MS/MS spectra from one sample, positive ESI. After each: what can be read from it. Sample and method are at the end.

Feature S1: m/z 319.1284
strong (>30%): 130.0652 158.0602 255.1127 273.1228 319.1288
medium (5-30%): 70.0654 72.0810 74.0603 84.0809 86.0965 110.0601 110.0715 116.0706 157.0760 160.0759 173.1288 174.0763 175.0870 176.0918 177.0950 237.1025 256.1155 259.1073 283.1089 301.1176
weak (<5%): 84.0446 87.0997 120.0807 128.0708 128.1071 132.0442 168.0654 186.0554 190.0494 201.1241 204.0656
C16H19N2O5+; most likely C16H18N2O5 as [M+H]+. No structure assigned. Retention 85 s.
Peaks:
319.1288 C16H19N2O5+ (precursor)
301.1176 C16H17N2O4+
283.1089 C16H15N2O3+
273.1228 C15H17N2O3+
259.1073 C14H15N2O3+
255.1127 C15H15N2O2+
237.1025 C15H13N2O+
204.0656 C11H10NO3+
190.0494 C10H8NO3+
186.0554 C11H8NO2+
175.0870 C10H11N2O+
174.0763 C7H12NO4+
168.0654 C8H10NO3+
160.0759 C10H10NO+
158.0602 C10H8NO+
157.0760 C10H9N2+
132.0442 C8H6NO+
130.0652 C9H8N+
128.1071 C7H14NO+
128.0708 C6H10NO2+
120.0807 C8H10N+
116.0706 C5H10NO2+
110.0601 C6H8NO+
86.0965 C5H12N+
84.0809 C5H10N+
84.0446 C4H6NO+
74.0603 C3H8NO+
72.0810 C4H10N+
70.0654 C4H8N+

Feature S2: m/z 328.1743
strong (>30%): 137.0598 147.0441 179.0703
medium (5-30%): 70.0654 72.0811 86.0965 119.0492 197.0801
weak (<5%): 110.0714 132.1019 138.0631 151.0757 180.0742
Ion formula probably C16H26NO6+. Retention 84 s.
Peaks:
197.0801 C10H13O4+
179.0703 C10H11O3+
147.0441 C9H7O2+
137.0598 C8H9O2+
119.0492 C8H7O+

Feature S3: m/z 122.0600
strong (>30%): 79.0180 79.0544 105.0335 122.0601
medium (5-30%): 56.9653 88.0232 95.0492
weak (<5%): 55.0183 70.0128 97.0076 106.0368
Composition C7H8NO+; not identified further. Retention 74 s.
Peaks:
122.0601 C7H8NO+ (precursor)
105.0335 C7H5O+
95.0492 C6H7O+
79.0544 C6H7+
79.0180 C5H3O+

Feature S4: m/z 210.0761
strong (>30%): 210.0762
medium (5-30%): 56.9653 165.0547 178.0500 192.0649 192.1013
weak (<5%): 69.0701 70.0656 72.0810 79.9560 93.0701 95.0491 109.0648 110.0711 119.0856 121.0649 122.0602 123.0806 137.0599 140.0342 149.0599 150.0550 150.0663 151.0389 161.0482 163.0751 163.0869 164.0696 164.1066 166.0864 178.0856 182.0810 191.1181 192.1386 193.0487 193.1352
Composition C10H12NO4+; not identified further. Retention 72 s.
Peaks:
210.0762 C10H12NO4+ (precursor)
193.0487 C10H9O4+
192.0649 C10H10NO3+
182.0810 C9H12NO3+
178.0500 C9H8NO3+
166.0864 C9H12NO2+
165.0547 C9H9O3+
161.0482 C9H7NO2+•
151.0389 C8H7O3+
150.0550 C8H8NO2+
149.0599 C9H9O2+
140.0342 C6H6NO3+
137.0599 C8H9O2+
123.0806 C8H11O+
122.0602 C7H8NO+
121.0649 C8H9O+
119.0856 C9H11+
109.0648 C7H9O+
95.0491 C6H7O+
93.0701 C7H9+
70.0656 C4H8N+
69.0701 C5H9+

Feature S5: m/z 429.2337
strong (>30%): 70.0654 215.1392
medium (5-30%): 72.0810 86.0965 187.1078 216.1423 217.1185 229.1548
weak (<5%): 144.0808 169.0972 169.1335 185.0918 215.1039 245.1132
C19H33N4O7+; most likely C19H32N4O7 as [M+H]+. No structure assigned. Likely class: Polypeptides. Retention 84 s.
Structure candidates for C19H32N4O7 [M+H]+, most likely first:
CC(C)C(N)C(=O)NC(CC(=O)O)C(=O)N1CCCC1C(=O)NC(C(=O)O)C(C)C (in silico): 0.22
none of these: 0.78
Peaks:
245.1132 C10H17N2O5+
229.1548 C11H21N2O3+
217.1185 C9H17N2O4+
215.1392 C10H19N2O3+
187.1078 C8H15N2O3+
169.0972 C8H13N2O2+
86.0965 C5H12N+
72.0810 C4H10N+
70.0654 C4H8N+

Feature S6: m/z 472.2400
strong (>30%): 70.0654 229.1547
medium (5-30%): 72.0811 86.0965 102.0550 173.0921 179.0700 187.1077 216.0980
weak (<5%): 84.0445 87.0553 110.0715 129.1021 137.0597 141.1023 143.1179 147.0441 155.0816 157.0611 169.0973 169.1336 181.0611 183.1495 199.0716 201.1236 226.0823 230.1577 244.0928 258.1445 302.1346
C20H34N5O8+; most likely C20H33N5O8 as [M+H]+. No structure assigned. Retention 92 s.
Peaks:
258.1445 C11H20N3O4+
229.1547 C11H21N2O3+
216.0980 C8H14N3O4+
199.0716 C8H11N2O4+
187.1077 C8H15N2O3+
181.0611 C8H9N2O3+
179.0700 C10H11O3+
173.0921 C7H13N2O3+
169.1336 C9H17N2O+
169.0973 C8H13N2O2+
155.0816 C7H11N2O2+
143.1179 C7H15N2O+
141.1023 C7H13N2O+
137.0597 C8H9O2+
102.0550 C4H8NO2+
87.0553 C3H7N2O+
86.0965 C5H12N+
84.0445 C4H6NO+
72.0811 C4H10N+
70.0654 C4H8N+

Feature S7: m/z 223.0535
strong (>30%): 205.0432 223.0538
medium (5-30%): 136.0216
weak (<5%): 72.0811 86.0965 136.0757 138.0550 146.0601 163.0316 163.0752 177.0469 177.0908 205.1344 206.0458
Composition C10H11N2O2S+; not identified further. Retention 91 s.
Peaks:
223.0538 C10H11N2O2S+ (precursor)
205.0432 C10H9N2OS+
138.0550 C7H8NO2+
136.0757 C8H10NO+
136.0216 C7H6NS+

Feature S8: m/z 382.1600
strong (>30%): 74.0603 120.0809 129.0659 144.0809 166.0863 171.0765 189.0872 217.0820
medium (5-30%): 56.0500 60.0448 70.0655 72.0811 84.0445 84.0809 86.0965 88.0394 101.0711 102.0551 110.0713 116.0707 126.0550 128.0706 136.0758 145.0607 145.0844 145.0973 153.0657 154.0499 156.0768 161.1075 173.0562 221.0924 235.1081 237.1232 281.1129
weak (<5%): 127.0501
C17H24N3O7+; most likely C17H23N3O7 as [M+H]+. No structure assigned. Retention 86 s.
Structure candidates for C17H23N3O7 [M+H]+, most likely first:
Asp-Thr-Phe, CC(O)C(NC(=O)C(N)CC(=O)O)C(=O)NC(Cc1ccccc1)C(=O)O: 0.09
Ser-Glu-Phe, NC(CO)C(=O)NC(CCC(=O)O)C(=O)NC(Cc1ccccc1)C(=O)O: 0.07
Glu-Ser-Phe, NC(CCC(=O)O)C(=O)NC(CO)C(=O)NC(Cc1ccccc1)C(=O)O: 0.04
none of these: 0.80
Peaks:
281.1129 C13H17N2O5+
237.1232 C12H17N2O3+
235.1081 C12H15N2O3+
221.0924 C11H13N2O3+
217.0820 C8H13N2O5+
189.0872 C7H13N2O4+
173.0562 C6H9N2O4+
171.0765 C7H11N2O3+
166.0863 C9H12NO2+
161.1075 C10H13N2+
156.0768 C6H10N3O2+
154.0499 C7H8NO3+
153.0657 C7H9N2O2+
145.0607 C5H9N2O3+
144.0809 C10H10N+
136.0758 C8H10NO+
129.0659 C5H9N2O2+
128.0706 C6H10NO2+
127.0501 C5H7N2O2+
126.0550 C6H8NO2+
120.0809 C8H10N+
116.0707 C5H10NO2+
110.0713 C5H8N3+
102.0551 C4H8NO2+
101.0711 C4H9N2O+
88.0394 C3H6NO2+
86.0965 C5H12N+
84.0809 C5H10N+
84.0445 C4H6NO+
74.0603 C3H8NO+
72.0811 C4H10N+
70.0655 C4H8N+
60.0448 C2H6NO+
56.0500 C3H6N+

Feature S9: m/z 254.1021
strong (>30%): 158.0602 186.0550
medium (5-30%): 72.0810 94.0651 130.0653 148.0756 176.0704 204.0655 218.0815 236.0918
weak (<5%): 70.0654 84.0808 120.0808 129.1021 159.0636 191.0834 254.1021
C12H16NO5+; most likely C12H15NO5 as [M+H]+. No structure assigned. Retention 89 s.
Peaks:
254.1021 C12H16NO5+ (precursor)
236.0918 C12H14NO4+
218.0815 C12H12NO3+
204.0655 C11H10NO3+
186.0550 C11H8NO2+
176.0704 C10H10NO2+
158.0602 C10H8NO+
148.0756 C9H10NO+
130.0653 C9H8N+
120.0808 C8H10N+
94.0651 C6H8N+
84.0808 C5H10N+
72.0810 C4H10N+

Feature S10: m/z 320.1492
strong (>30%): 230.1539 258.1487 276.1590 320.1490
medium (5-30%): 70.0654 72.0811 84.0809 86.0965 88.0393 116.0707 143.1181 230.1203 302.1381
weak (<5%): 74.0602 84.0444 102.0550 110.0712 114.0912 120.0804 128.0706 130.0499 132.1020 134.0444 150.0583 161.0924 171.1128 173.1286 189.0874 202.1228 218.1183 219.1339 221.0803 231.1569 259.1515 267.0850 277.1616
Ion formula probably C17H22NO5+. Retention 66 s.
Peaks:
320.1490 C17H22NO5+ (precursor)
302.1381 C17H20NO4+
276.1590 C16H22NO3+
258.1487 C16H20NO2+
230.1539 C15H20NO+
221.0803 C12H13O4+
218.1183 C13H16NO2+
202.1228 C13H16NO+
132.1020 C6H14NO2+
130.0499 C5H8NO3+
128.0706 C6H10NO2+
120.0804 C8H10N+
116.0707 C5H10NO2+
114.0912 C6H12NO+
102.0550 C4H8NO2+
88.0393 C3H6NO2+
86.0965 C5H12N+
84.0809 C5H10N+
84.0444 C4H6NO+
74.0602 C3H8NO+
72.0811 C4H10N+
70.0654 C4H8N+

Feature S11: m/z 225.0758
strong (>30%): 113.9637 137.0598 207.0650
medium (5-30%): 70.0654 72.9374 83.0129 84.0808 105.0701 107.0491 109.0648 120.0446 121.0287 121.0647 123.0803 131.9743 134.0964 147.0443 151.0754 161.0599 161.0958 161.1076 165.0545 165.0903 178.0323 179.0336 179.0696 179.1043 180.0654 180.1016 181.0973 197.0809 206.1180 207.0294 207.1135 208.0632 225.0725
Composition C11H13O5+; not identified further. Retention 78 s.
Structure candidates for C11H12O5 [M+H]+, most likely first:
Periplanetin D, Cc1c(O)cc2c(c1O)C(=O)OC(CO)C2: 0.08
COc1cc(O)c2c(c1)C(O)C(C)OC2=O: 0.03
none of these: 0.89
Peaks:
207.0650 C11H11O4+
197.0809 C10H13O4+
179.0696 C10H11O3+
179.0336 C9H7O4+
165.0545 C9H9O3+
161.0599 C10H9O2+
151.0754 C9H11O2+
147.0443 C9H7O2+
137.0598 C8H9O2+
123.0803 C8H11O+
121.0647 C8H9O+
121.0287 C7H5O2+
109.0648 C7H9O+
107.0491 C7H7O+
105.0701 C8H9+
83.0129 C4H3O2+

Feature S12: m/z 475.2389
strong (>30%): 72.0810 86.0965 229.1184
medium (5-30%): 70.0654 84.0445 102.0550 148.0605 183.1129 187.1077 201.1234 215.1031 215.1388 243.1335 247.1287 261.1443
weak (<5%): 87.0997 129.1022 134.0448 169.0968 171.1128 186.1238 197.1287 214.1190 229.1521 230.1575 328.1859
C20H35N4O9+; most likely C20H34N4O9 as [M+H]+. No structure assigned. Retention 94 s.
Peaks:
328.1859 C15H26N3O5+
261.1443 C11H21N2O5+
247.1287 C10H19N2O5+
243.1335 C11H19N2O4+
229.1184 C10H17N2O4+
215.1388 C10H19N2O3+
215.1031 C9H15N2O4+
214.1190 C9H16N3O3+
201.1234 C9H17N2O3+
187.1077 C8H15N2O3+
183.1129 C9H15N2O2+
148.0605 C5H10NO4+
134.0448 C4H8NO4+
102.0550 C4H8NO2+
86.0965 C5H12N+
84.0445 C4H6NO+
72.0810 C4H10N+
70.0654 C4H8N+

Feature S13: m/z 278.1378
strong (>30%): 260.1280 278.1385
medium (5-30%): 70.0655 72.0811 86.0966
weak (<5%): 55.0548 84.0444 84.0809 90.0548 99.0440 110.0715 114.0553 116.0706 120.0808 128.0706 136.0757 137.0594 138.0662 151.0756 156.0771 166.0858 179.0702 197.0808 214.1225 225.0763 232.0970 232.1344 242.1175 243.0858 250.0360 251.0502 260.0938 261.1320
C15H20NO4+; most likely C15H19NO4 as [M+H]+. No structure assigned. Retention 64 s.
Structure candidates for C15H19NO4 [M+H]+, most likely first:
CCCC=CC(=O)NC(Cc1ccc(O)cc1)C(=O)O (in silico): 0.05
CC(C)CC(=O)C(=O)NC(Cc1ccccc1)C(=O)O (in silico): 0.05
none of these: 0.90
Peaks:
278.1385 C15H20NO4+ (precursor)
260.1280 C15H18NO3+
242.1175 C15H16NO2+
214.1225 C14H16NO+
197.0808 C10H13O4+
179.0702 C10H11O3+
166.0858 C9H12NO2+
151.0756 C9H11O2+
128.0706 C6H10NO2+
120.0808 C8H10N+
116.0706 C5H10NO2+
90.0548 C3H8NO2+
86.0966 C5H12N+
84.0809 C5H10N+
84.0444 C4H6NO+
72.0811 C4H10N+
70.0655 C4H8N+
55.0548 C4H7+

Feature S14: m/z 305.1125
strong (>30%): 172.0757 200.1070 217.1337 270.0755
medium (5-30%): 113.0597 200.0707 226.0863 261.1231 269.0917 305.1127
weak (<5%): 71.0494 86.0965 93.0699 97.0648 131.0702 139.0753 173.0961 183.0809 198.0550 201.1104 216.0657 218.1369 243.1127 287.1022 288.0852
Composition C15H17N2O5+; not identified further. Retention 87 s.
Peaks:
305.1127 C15H17N2O5+ (precursor)
288.0852 C15H14NO5+
287.1022 C15H15N2O4+
270.0755 C15H12NO4+
269.0917 C15H13N2O3+
261.1231 C14H17N2O3+
243.1127 C14H15N2O2+
226.0863 C14H12NO2+
217.1337 C13H17N2O+
200.1070 C13H14NO+
200.0707 C12H10NO2+
172.0757 C11H10NO+
113.0597 C6H9O2+
97.0648 C6H9O+

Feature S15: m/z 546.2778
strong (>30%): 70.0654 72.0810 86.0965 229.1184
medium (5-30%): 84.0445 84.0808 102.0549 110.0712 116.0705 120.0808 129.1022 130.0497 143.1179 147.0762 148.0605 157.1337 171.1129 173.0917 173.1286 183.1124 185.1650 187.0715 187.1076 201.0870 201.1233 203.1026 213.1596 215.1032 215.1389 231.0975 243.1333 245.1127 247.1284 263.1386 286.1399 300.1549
C23H40N5O10+; most likely C23H39N5O10 as [M+H]+. No structure assigned. Retention 93 s.
Peaks:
300.1549 C13H22N3O5+
286.1399 C12H20N3O5+
263.1386 C14H19N2O3+
247.1284 C10H19N2O5+
245.1127 C10H17N2O5+
243.1333 C11H19N2O4+
231.0975 C9H15N2O5+
229.1184 C10H17N2O4+
215.1389 C10H19N2O3+
215.1032 C9H15N2O4+
213.1596 C11H21N2O2+
203.1026 C8H15N2O4+
201.1233 C9H17N2O3+
201.0870 C8H13N2O4+
187.1076 C8H15N2O3+
187.0715 C7H11N2O4+
185.1650 C10H21N2O+
183.1124 C9H15N2O2+
173.1286 C8H17N2O2+
173.0917 C7H13N2O3+
171.1129 C8H15N2O2+
157.1337 C8H17N2O+
148.0605 C5H10NO4+
147.0762 C5H11N2O3+
143.1179 C7H15N2O+
130.0497 C5H8NO3+
129.1022 C6H13N2O+
120.0808 C8H10N+
116.0705 C5H10NO2+
110.0712 C5H8N3+
102.0549 C4H8NO2+
86.0965 C5H12N+
84.0808 C5H10N+
84.0445 C4H6NO+
72.0810 C4H10N+
70.0654 C4H8N+

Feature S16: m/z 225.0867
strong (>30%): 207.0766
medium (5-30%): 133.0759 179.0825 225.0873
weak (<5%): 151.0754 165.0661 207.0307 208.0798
C10H13N2O4+; most likely C10H12N2O4 as [M+H]+. No structure assigned. Retention 85 s.
Structure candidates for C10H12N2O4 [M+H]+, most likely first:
3-[5-(2-carboxyethyl)pyrazin-2-yl]propanoic acid, O=C(O)CCc1cnc(CCC(=O)O)cn1: 0.28
none of these: 0.72
Peaks:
225.0873 C10H13N2O4+ (precursor)
207.0766 C10H11N2O3+
179.0825 C9H11N2O2+
133.0759 C8H9N2+

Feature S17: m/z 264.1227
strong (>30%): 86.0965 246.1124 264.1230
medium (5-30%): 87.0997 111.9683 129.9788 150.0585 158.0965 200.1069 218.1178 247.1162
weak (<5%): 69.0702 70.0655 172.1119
C14H18NO4+; most likely C14H17NO4 as [M+H]+. No structure assigned. Retention 69 s.
Peaks:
264.1230 C14H18NO4+ (precursor)
246.1124 C14H16NO3+
218.1178 C13H16NO2+
200.1069 C13H14NO+
158.0965 C11H12N+
86.0965 C5H12N+
69.0702 C5H9+

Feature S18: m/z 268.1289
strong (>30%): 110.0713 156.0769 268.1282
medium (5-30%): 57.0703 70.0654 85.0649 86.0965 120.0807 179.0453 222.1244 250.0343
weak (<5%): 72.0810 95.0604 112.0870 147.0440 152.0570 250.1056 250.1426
C12H18N3O4+; most likely C12H17N3O4 as [M+H]+. No structure assigned. Likely class: Carboxylic acids and derivatives. Retention 89 s.
Peaks:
268.1282 C12H18N3O4+ (precursor)
222.1244 C11H16N3O2+
179.0453 C8H7N2O3+
156.0769 C6H10N3O2+
120.0807 C8H10N+
112.0870 C5H10N3+
110.0713 C5H8N3+
95.0604 C5H7N2+
86.0965 C5H12N+
85.0649 C5H9O+
70.0654 C4H8N+
57.0703 C4H9+

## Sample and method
Source given for the study: environmental samples
Mass spectrometer: Q Exactive
Preparation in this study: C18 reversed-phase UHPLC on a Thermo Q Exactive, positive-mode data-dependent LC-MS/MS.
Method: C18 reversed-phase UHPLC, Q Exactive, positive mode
Study: EMP 500 Metabolomics
